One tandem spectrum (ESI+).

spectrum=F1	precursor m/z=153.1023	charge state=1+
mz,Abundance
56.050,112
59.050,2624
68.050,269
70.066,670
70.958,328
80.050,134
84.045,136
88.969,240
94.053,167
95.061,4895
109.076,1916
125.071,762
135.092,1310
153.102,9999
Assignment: The ion is C8H13N2O+. (p = 0.99). tR 93 s. Energy setting: 57.
Assigned peaks: 59.050 = C3H7O+; 68.050 = C4H6N+; 70.066 = C4H8N+; 95.061 = C5H7N2+; 109.076 = C6H9N2+; 125.071 = C6H9N2O+; 135.092 = C8H11N2+; 153.102 = precursor

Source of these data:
Mass spectrometer: Thermo Q Exactive HF hybrid Orbitrap
Dose: 20 µM
Material: bacterial growth medium
Run type: medium control
Treatment: Midazolamhydrochloride
Medium: Brain Heart Infusion
This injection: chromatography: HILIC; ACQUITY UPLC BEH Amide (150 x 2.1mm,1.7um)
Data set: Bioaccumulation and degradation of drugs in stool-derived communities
